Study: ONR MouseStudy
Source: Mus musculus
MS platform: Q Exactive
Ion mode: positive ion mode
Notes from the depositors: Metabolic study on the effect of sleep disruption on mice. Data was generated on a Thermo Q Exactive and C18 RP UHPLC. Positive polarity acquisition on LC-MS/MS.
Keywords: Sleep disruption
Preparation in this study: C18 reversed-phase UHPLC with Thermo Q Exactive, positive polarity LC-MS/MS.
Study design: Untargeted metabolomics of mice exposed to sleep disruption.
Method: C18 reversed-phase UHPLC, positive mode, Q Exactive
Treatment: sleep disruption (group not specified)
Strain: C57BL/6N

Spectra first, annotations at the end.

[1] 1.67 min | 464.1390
69.0338|203 "C4H5O+"
70.0654|176
72.0810|74
73.0287|79 "C3H5O2+"
81.0336|174 "C5H5O+"
84.0808|76
85.0285|919 "C4H5O2+"
86.0965|99
87.0077|238 "C3H3O3+"
97.0284|458 "C5H5O2+"
99.0440|181 "C5H7O2+"
105.0182|570 "C3H5O4+"
108.0444|118
109.0284|471 "C6H5O2+"
127.0389|1000 "C6H7O3+"
140.0468|99
145.0495|405 "C6H9O4+"
155.0703|153 "C8H11O3+"
159.0289|287 "C6H7O5+"
181.0495|268 "C9H9O4+"
199.0599|305 "C9H11O5+"
231.0499|147 "C9H11O7+"
[2] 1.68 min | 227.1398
68.0498|40 "C4H6N+"
70.0654|36 "C4H8N+"
86.0601|233 "C4H8NO+"
86.0965|779 "C5H12N+"
87.0997|43
114.0549|160 "C5H8NO2+"
126.0549|52 "C6H8NO2+"
136.1119|31
138.0549|34 "C7H8NO2+ (loss of C4H11NO)"
140.0704|51 "C7H10NO2+ (loss of C4H9NO)"
153.1389|39 "C9H17N2+ (loss of C2H2O3)"
163.0389|56
166.0500|48
167.0704|97 "C9H11O3+ (loss of C2H8N2)"
168.0652|142 "C8H10NO3+ (loss of C3H9N)"
177.0546|36
181.1339|40 "C10H17N2O+ (loss of CH2O2)"
182.0446|44
182.1174|46 "C10H16NO2+ (loss of CH3NO)"
199.1440|67 "C10H19N2O2+ (loss of CO)"
210.0397|78
227.1394|1000 "precursor"
[3] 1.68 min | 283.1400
60.0561|125
70.0654|221 "C4H8N+"
72.0811|156 "C4H10N+"
84.0809|50 "C5H10N+"
86.0964|93 "C5H12N+"
89.0599|64 "C4H9O2+"
95.0492|57 "C6H7O+"
97.0762|63 "C5H9N2+"
114.0664|59 "C4H8N3O+"
114.1026|163 "C5H12N3+"
121.0285|77 "C7H5O2+"
126.0550|82 "C6H8NO2+"
130.0974|171 "C5H12N3O+"
138.0912|77 "C8H12NO+"
178.0862|338 "C10H12NO2+"
180.1015|339 "C10H14NO2+"
180.1138|121 "C9H14N3O+"
182.0809|152 "C9H12NO3+"
222.1241|169 "C11H16N3O2+ (loss of CH3NO2)"
239.1500|59 "C11H19N4O2+ (loss of CO2)"
266.1132|310 "C12H16N3O4+ (loss of NH3)"
283.1396|1000 "precursor"
[4] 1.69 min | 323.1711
60.0561|69
70.0654|111 "C4H8N+"
72.0810|34
84.0809|32
86.0966|66 "C5H12N+"
110.0713|31
112.0869|63 "C5H10N3+"
113.0710|35
129.1133|117 "C5H13N4+"
130.0973|35
145.0284|160 "C9H5O2+"
147.1240|60 "C5H15N4O+"
177.0546|1000 "C10H9O3+"
178.0581|108
305.1601|176 "C15H21N4O3+ (loss of H2O)"
323.1710|534 "precursor"
[5] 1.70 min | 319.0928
70.0655|51 "C4H8N+"
72.0811|51
84.0445|45 "C4H6NO+"
84.0809|38
85.0285|31
86.0965|142
116.0494|99 "C8H6N+"
121.0648|30
143.1179|68
144.0444|231 "C9H6NO+"
146.0601|75 "C9H8NO+"
150.0583|39
159.0917|54 "C10H11N2+"
159.1127|31
172.0393|1000 "C10H6NO2+"
173.0428|114
188.0706|167 "C11H10NO2+"
190.0498|215 "C10H8NO3+"
205.0974|57 "C11H13N2O2+"
273.0865|60 "C14H13N2O4+ (loss of CH2O2)"
274.1185|61
319.0930|220 "precursor"
[6] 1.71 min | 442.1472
70.0654|58
120.0444|157 "C7H6NO+"
176.0566|148 "C7H6N5O+"
295.0932|1000
296.0961|184
313.1034|102 "C14H13N6O3+"
[7] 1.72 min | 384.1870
70.0654|60
72.0811|47
85.0285|610 "C4H5O2+"
86.0965|65
97.0285|106 "C5H5O2+"
99.0441|95 "C5H7O2+"
103.0390|792 "C4H7O3+"
109.0284|86 "C6H5O2+"
127.0389|1000 "C6H7O3+"
128.0423|71
129.1021|36
145.0495|614 "C6H9O4+"
146.0527|43
163.0601|505 "C6H11O5+"
164.0633|37
176.0706|59 "C10H10NO2+"
177.0546|115 "C10H9O3+"
187.0602|64 "C8H11O5+"
205.0705|37
271.0811|58 "C12H15O7+"
289.0912|37
307.1018|75 "C12H19O9+ (loss of C3H11NO)"
[8] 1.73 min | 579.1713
70.0654|32
85.0285|75 "C4H5O2+"
255.0650|1000 "C15H11O4+"
256.0684|160
417.1180|124
418.1219|30
[9] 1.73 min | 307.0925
85.0285|171 "C4H5O2+"
86.0965|90
99.0440|71 "C5H7O2+"
103.0389|227 "C4H7O3+"
127.0389|253 "C6H7O3+"
130.0650|555 "C9H8N+"
131.0685|59
132.0443|61 "C8H6NO+"
145.0495|58 "C6H9O4+"
146.0601|73 "C9H8NO+"
157.0761|1000 "C10H9N2+"
158.0601|929 "C10H8NO+"
159.0634|107
175.0865|707 "C10H11N2O+"
176.0899|87
201.0656|87 "C11H9N2O2+"
203.0813|93 "C11H11N2O2+"
221.0920|54 "C11H13N2O3+ (loss of C3H2O3)"
243.0761|176 "C13H11N2O3+ (loss of CH2O2 + H2O)"
261.0866|510 "C13H13N2O4+ (loss of CH2O2)"
262.0895|92
289.0816|137 "C14H13N2O5+ (loss of H2O)"
[10] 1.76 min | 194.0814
58.0656|79 "C3H8N+"
81.0336|61 "C5H5O+"
87.0441|100 "C4H7O2+"
91.0542|104 "C7H7+"
95.0491|111 "C6H7O+ (loss of C4H5NO2)"
98.0600|667 "C5H8NO+ (loss of C5H4O2)"
105.0699|84 "C8H9+ (loss of C2H3NO3)"
108.0445|76 "C6H6NO+ (loss of C4H6O2)"
110.0600|262 "C6H8NO+ (loss of C4H4O2)"
126.0549|97 "C6H8NO2+ (loss of C4H4O)"
131.0854|73
133.1011|656
134.1044|87
135.0440|279 "C8H7O2+ (loss of C2H5NO)"
136.0755|59 "C8H10NO+ (loss of C2H2O2)"
145.0284|445 "C9H5O2+ (loss of CH7NO)"
149.0469|63
166.0499|318 "C8H8NO3+ (loss of C2H4)"
166.0863|141 "C9H12NO2+ (loss of CO)"
177.0546|1000 "C10H9O3+ (loss of NH3)"
178.0580|103
194.0809|228 "precursor"
[11] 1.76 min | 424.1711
70.0655|100 "C4H8N+"
72.0811|65 "C4H10N+"
84.0445|289 "C4H6NO+"
86.0966|136 "C5H12N+"
102.0550|63 "C4H8NO2+"
120.0808|1000 "C8H10N+"
121.0842|87
129.1021|39
130.0499|194 "C5H8NO3+"
131.0489|34
148.0605|40 "C5H10NO4+"
149.0599|36
166.0863|872 "C9H12NO2+"
167.0904|85
186.0913|215 "C12H12NO+"
232.0969|124 "C13H14NO3+"
241.0816|84 "C10H13N2O5+"
259.0916|42 "C10H15N2O6+"
278.1017|62 "C14H16NO5+"
295.1281|173 "C14H19N2O5+"
406.1606|79 "C19H24N3O7+ (loss of H2O)"
424.1710|39 "precursor"
[12] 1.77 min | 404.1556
69.0339|156 "C4H5O+"
70.0655|227
72.0811|196
84.0809|178
85.0285|872 "C4H5O2+"
86.0965|365
87.0077|229 "C3H3O3+"
97.0284|366 "C5H5O2+"
99.0441|147 "C5H7O2+"
105.0182|632 "C3H5O4+"
109.0284|244 "C6H5O2+"
121.0648|205 "C8H9O+"
127.0389|816 "C6H7O3+"
129.1023|149
145.0495|344 "C6H9O4+"
159.0287|160 "C6H7O5+"
175.0389|234 "C10H7O3+"
177.0546|226 "C10H9O3+"
189.0393|179 "C7H9O6+"
207.0652|1000 "C11H11O4+"
208.0684|152
225.0757|283 "C11H13O5+"
[13] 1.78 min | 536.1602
70.0655|102 "C4H8N+"
72.0812|39
84.0809|45 "C5H10N+"
85.0285|157 "C4H5O2+"
86.0965|59 "C5H12N+"
95.0492|32
97.0285|45 "C5H5O2+"
107.0491|43 "C7H7O+"
110.0602|47 "C6H8NO+"
127.0390|57 "C6H7O3+"
129.1020|46
138.0551|46 "C7H8NO2+"
145.0496|75 "C6H9O4+"
166.0500|895 "C8H8NO3+"
167.0535|68
178.0499|366 "C9H8NO3+"
194.0448|1000 "C9H8NO4+"
195.0482|97
196.0606|145 "C9H10NO4+"
212.0554|276 "C9H10NO5+"
[14] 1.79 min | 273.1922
70.0655|263 "C4H8N+"
72.0812|141 "C4H10N+"
84.0809|132 "C5H10N+"
86.0602|137 "C4H8NO+"
86.0966|210 "C5H12N+"
112.0869|87 "C5H10N3+"
115.0866|104 "C5H11N2O+"
116.0707|151 "C5H10NO2+"
120.0810|75 "C8H10N+"
129.0910|113 "C7H13O2+"
129.1023|107 "C6H13N2O+"
132.0444|107 "C8H6NO+"
150.0546|112 "C8H8NO2+"
158.0924|391 "C6H12N3O2+"
175.0755|251
175.1189|248 "C6H15N4O2+ (loss of C6H10O)"
195.0920|84
214.1439|154 "C11H20NO3+ (loss of CH5N3)"
218.0817|75
255.1107|110
256.1659|166 "C12H22N3O3+ (loss of NH3)"
273.1919|1000 "precursor"
[15] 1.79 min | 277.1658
72.0811|40 "C4H10N+"
114.1026|330 "C5H12N3+"
115.0866|130 "C5H11N2O+"
120.0808|46
147.0440|1000 "C9H7O2+"
148.0474|105
217.1336|133 "C13H17N2O+ (loss of CH4N2O)"
218.1178|152 "C13H16NO2+ (loss of CH5N3)"
260.1390|208 "C14H18N3O2+ (loss of NH3)"
261.1422|37
277.1655|831 "precursor"
[16] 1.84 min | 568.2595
70.0655|57
85.0285|136 "C4H5O2+"
85.0649|66 "C5H9O+"
97.0285|47 "C5H5O2+"
103.0390|55 "C4H7O3+"
109.0284|34
127.0390|1000 "C6H7O3+"
128.0423|304
129.0434|168
131.0856|31
145.0496|82 "C6H9O4+"
191.1064|62 "C12H15O2+"
209.1173|105 "C12H17O3+"
227.1279|187 "C12H19O4+"
[17] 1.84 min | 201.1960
69.0702|122 "C5H9+"
70.0654|42
81.0701|136 "C6H9+"
86.0965|1000 "C5H12N+"
87.0997|53
99.0805|42 "C6H11O+"
103.1230|105 "C5H15N2+ (loss of C6H10O)"
104.0342|127
105.0699|177
128.1072|45 "C7H14NO+ (loss of C4H11N)"
128.9504|42
156.1749|43
172.0968|112
184.1696|348 "C11H22NO+ (loss of NH3)"
185.0811|59
185.1730|42
201.1961|678 "precursor"
[18] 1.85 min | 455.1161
70.0654|20
72.0810|12
86.0965|16
127.0390|11 "C6H7O3+"
129.1020|9
149.0210|119 "C6H6NaO3+"
167.0316|8
185.0420|57 "C6H10NaO5+"
227.0522|7 "C8H12NaO6+"
267.0837|44 "C11H16NaO6+"
269.0624|19 "C10H14NaO7+"
311.0732|53 "C12H16NaO8+"
312.0744|8
329.0839|177 "C12H18NaO9+"
330.0875|23
353.0849|15
393.1156|64 "C17H22NaO9+ (loss of CH2O3)"
394.1206|13
395.0945|60 "C16H20NaO10+ (loss of C2H4O2)"
396.0984|12
437.1041|7
455.1160|1000 "precursor"
[19] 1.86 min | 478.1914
70.0655|94
72.0811|60
84.0809|43
85.0285|264 "C4H5O2+"
86.0966|76
97.0284|89 "C5H5O2+"
99.0443|30
103.0390|60 "C4H7O3+"
109.0284|41 "C6H5O2+"
127.0389|1000 "C6H7O3+"
128.0423|66
129.1022|47
141.0182|154 "C6H5O4+"
145.0495|216 "C6H9O4+"
163.0602|50 "C6H11O5+"
[20] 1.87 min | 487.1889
70.0654|177 "C4H8N+"
72.0810|100 "C4H10N+"
73.0287|41 "C3H5O2+"
84.0444|58 "C4H6NO+"
84.0809|91 "C5H10N+"
85.0285|55 "C4H5O2+"
86.0965|267 "C5H12N+"
97.0285|35
120.0809|39
127.0390|38
129.1021|98 "C6H13N2O+"
130.0651|1000 "C9H8N+"
131.0684|97
133.0606|39
144.0804|51 "C10H10N+"
172.0757|322 "C11H10NO+"
176.0705|240 "C10H10NO2+"
215.1395|39
243.1334|65 "C11H19N2O4+"
246.1444|43
338.1228|130 "C16H20NO7+"
380.1332|68 "C18H22NO8+"
[21] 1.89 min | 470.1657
70.0654|224 "C4H8N+"
71.0494|74 "C4H7O+"
72.0810|78 "C4H10N+"
84.0445|56 "C4H6NO+"
84.0808|83 "C5H10N+"
85.0285|86 "C4H5O2+"
86.0965|131 "C5H12N+"
109.1011|76 "C8H13+"
127.0388|92 "C6H7O3+"
127.1116|92 "C8H15O+"
129.1023|79
130.0651|898 "C9H8N+"
131.0687|75
144.0806|200 "C10H10N+"
145.1223|124 "C8H17O2+"
163.1328|76 "C8H19O3+"
172.0757|1000 "C11H10NO+"
173.0793|122
176.0705|249 "C10H10NO2+"
218.0813|83 "C12H12NO3+"
226.0859|74 "C14H12NO2+"
380.1341|97 "C18H22NO8+ (loss of C3H6O3)"
[22] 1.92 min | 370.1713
57.0703|264 "C4H9+"
85.0285|37
85.0649|361 "C5H9O+"
103.0753|38
141.0181|128 "C6H5O4+"
159.1016|1000 "C8H15O3+"
160.1049|99
177.1121|464 "C8H17O4+"
178.1154|44
191.1429|35
209.1536|33
[23] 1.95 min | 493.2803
70.0654|104 "C4H8N+"
72.0810|50 "C4H10N+"
84.0809|200 "C5H10N+"
86.0965|86 "C5H12N+"
98.0965|342 "C6H12N+"
100.0757|248 "C5H10NO+"
112.1122|123 "C7H14N+"
119.0493|53 "C8H7O+"
129.1386|78 "C7H17N2+"
155.1179|264 "C8H15N2O+"
169.1336|142 "C9H17N2O+"
214.1914|153 "C11H24N3O+"
229.2024|102 "C11H25N4O+"
251.0701|360 "C16H11O3+"
252.0733|62
265.0857|213 "C17H13O3+"
266.0894|43
322.1432|90 "C20H20NO3+"
348.1220|113 "C21H18NO4+"
475.2708|46 "C28H35N4O3+ (loss of H2O)"
476.2560|58 "C28H34N3O4+ (loss of NH3)"
493.2809|1000 "precursor"
[24] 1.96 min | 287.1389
86.0954|79
98.0589|30
208.0996|45
209.1072|94 "C14H13N2+ (loss of C2H6O3)"
233.1070|33
251.1177|128 "C16H15N2O+ (loss of 2 H2O)"
252.1588|32
269.1282|1000 "C16H17N2O2+ (loss of H2O)"
270.1315|213
287.1388|495 "precursor"
[25] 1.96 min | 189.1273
69.0338|31 "C4H5O+"
86.0602|37
91.0542|28 "C7H7+ (loss of C6H10O)"
105.0699|77 "C8H9+ (loss of C5H8O)"
117.0698|27 "C9H9+ (loss of C4H8O)"
119.0855|151 "C9H11+ (loss of C4H6O)"
131.0857|33 "C10H11+ (loss of C3H6O)"
133.0648|44 "C9H9O+ (loss of C4H8)"
133.1011|38 "C10H13+ (loss of C3H4O)"
143.0857|46 "C11H11+ (loss of C2H6O)"
145.1011|238 "C11H13+ (loss of C2H4O)"
147.0804|51 "C10H11O+ (loss of C3H6)"
147.1168|266 "C11H15+ (loss of C2H2O)"
148.1199|39
156.0934|256 "C12H12+•"
157.0967|33
159.1170|129 "C12H15+ (loss of CH2O)"
161.0961|55 "C11H13O+ (loss of C2H4)"
171.1168|567 "C13H15+ (loss of H2O)"
172.1202|86
174.1039|56
189.1268|1000 "precursor"

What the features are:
1 (464.1390): C18H26NO13+; most likely C18H22O13 as [M+NH4]+. No structure assigned. Class: Tannins. (p = 0.99).
Ranked candidates for C18H22O13 [M+NH4]+: COc1cc(C(=O)O)cc(OC)c1OC1OC(COC(=O)CC(=O)O)C(O)C(O)C1O (in silico), p=22%; not listed, p=78%
2 (227.1398): C11H19N2O3+; most likely C11H18N2O3 as [M+H]+. No structure assigned. Class: Carboxylic acids and derivatives.
Ranked candidates for C11H18N2O3 [M+H]+: CC(C)CC1NC(=O)C2C(O)CCN2C1=O, p=30%; cyclo(L-Leu-L-4-Hyp), CC(C)CC1NC(=O)C2CC(O)CN2C1=O, p=13%; CC(C)CC1N=C(O)C2CCC(O)N2C1=O, p=6%; CCC(C)C1NC(=O)C2C(O)CCN2C1=O, p=4%; not listed, p=47%
3 (283.1400): Best ion formula, uncertain: C12H19N4O4+. Class: Carboxylic acids and derivatives. (p = 0.79)
4 (323.1711): C15H23N4O4+; most likely C15H22N4O4 as [M+H]+. No structure assigned. Class: Cinnamic acids and derivatives. (p = 0.93)
5 (319.0928): C15H15N2O6+; most likely C15H14N2O6 as [M+H]+. No structure assigned. Class: Carboxylic acids and derivatives. (p = 0.94).
Ranked candidates for C15H14N2O6 [M+H]+: N#CC(=Cc1ccc(O)cc1)C(=O)NC(CCC(=O)O)C(=O)O (in silico), p=22%; not listed, p=78%
6 (442.1472): Putatively folic acid (C19H19N7O6, [M+H]+): Nc1nc(=O)c2nc(CNc3ccc(C(=O)NC(CCC(=O)O)C(=O)O)cc3)cnc2[nH]1. (Organic acids and derivatives > Carboxylic acids and derivatives)
7 (384.1870): C15H30NO10+; most likely C15H26O10 as [M+NH4]+. No structure assigned. Class: Saccharolipids.
Ranked candidates for C15H26O10 [M+NH4]+: CC(C)OC1OC(COC(=O)CC(C)(O)CC(=O)O)C(O)C(O)C1O, p=22%; CC(C)OC1OC(CO)C(OC(=O)CC(C)(O)CC(=O)O)C(O)C1O, p=13%; not listed, p=65%
8 (579.1713): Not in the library, but it fragments like a known compound (COc1cc(O)c2c(=O)c(OC3OC(CO)C(O)C(O)C3OC3OC(CO)C(O)C(O)C3O)c(-c3ccc(O)cc3)oc2c1) offset by -46.0055 = -CH2O2. Ion C27H31O14+, neutral C27H30O14. The link is tentative.
9 (307.0925): C14H15N2O6+; most likely C14H14N2O6 as [M+H]+. No structure assigned. (p = 0.95)
10 (194.0814): Ion formula C10H12NO3+; adduct and structure open.
11 (424.1711): C19H26N3O8+; most likely C19H25N3O8 as [M+H]+. No structure assigned. Class: Carboxylic acids and derivatives.
Ranked candidates for C19H25N3O8 [M+H]+: NC(CCC(=O)NC(CCC(=O)NC(Cc1ccccc1)C(=O)O)C(=O)O)C(=O)O (in silico), p=17%; NC(CCC(=O)NC(CCC(=O)O)C(=O)NC(Cc1ccccc1)C(=O)O)C(=O)O (in silico), p=3%; not listed, p=80%
12 (404.1556): Ion formula C17H26NO10+; adduct and structure open. (p = 1.00)
13 (536.1602): Ion formula C21H30NO15+; adduct and structure open. Class: Benzoxazines. (p = 1.00)
14 (273.1922): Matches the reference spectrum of Arg-C6:0. Formula C12H24N4O3, ion [M+H]+, structure CCCCCC(=O)NC(CCCNC(=N)N)C(=O)O.
15 (277.1658): Formula C14H20N4O2, ion [M+H]+. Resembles Coumaroyl agmatine (NC(N)=NCCCCNC(=O)C=Cc1ccc(O)cc1) but not peak for peak; possibly an isomer. (Phenylpropanoids and polyketides / Cinnamic acids and derivatives)
16 (568.2595): C24H42NO14+; most likely C24H38O14 as [M+NH4]+. No structure assigned. Class: Fatty Acyls.
17 (201.1960): Level 3: C11H24N2O | [M+H]+ | N(CCCCCN)C(=O)CCCCC or isomer
18 (455.1161): [M+Na]+, C18H24O12, Cc1occc(=O)c1OC1OC(COC(=O)CC(C)(O)CC(=O)O)C(O)C(O)C1O, Licoagroside B [level 2] A positional isomer or stereoisomer could give the same spectrum. (Lipids and lipid-like molecules / Saccharolipids)
19 (478.1914): C20H32NO12+; most likely C20H28O12 as [M+NH4]+. No structure assigned. (p = 0.99)
20 (487.1889): C21H31N2O11+; most likely C21H27NO11 as [M+NH4]+. No structure assigned.
21 (470.1657): C21H28NO11+; most likely C21H27NO11 as [M+H]+. No structure assigned.
22 (370.1713): C14H28NO10+; most likely C14H24O10 as [M+NH4]+. No structure assigned.
23 (493.2803): C28H37N4O4+; most likely C28H36N4O4 as [M+H]+. No structure assigned. (p = 0.98).
Ranked candidates for C28H36N4O4 [M+H]+: O=C1C2c3cc(ccc3OC2c2ccc(O)cc2)C2CC(O)=NCCCN1CCCCNCCCN2, p=28%; O=C1CC2NCCCNCCCCN(CCCN1)C(=O)C=Cc1ccc(O)c(c1)Oc1ccc2cc1, p=17%; O=C1CC2NCCCCNCCCN(CCCN1)C(=O)C1c3cc2ccc3OC1c1ccc(O)cc1, p=5%; O=C1CC2NCCCNCCCCN(CCCN1)C(=O)C1c3c(cccc32)OC1c1ccc(O)cc1, p=4%; not listed, p=46%
24 (287.1389): C16H19N2O3+; most likely C16H18N2O3 as [M+H]+. No structure assigned. Class: Harmala alkaloids. (p = 0.95).
Ranked candidates for C16H18N2O3 [M+H]+: OCC(O)C(O)CCc1nccc2c1[nH]c1ccccc12 (in silico), p=11%; not listed, p=89%
25 (189.1273): Ion formula C13H17O+; adduct and structure open.
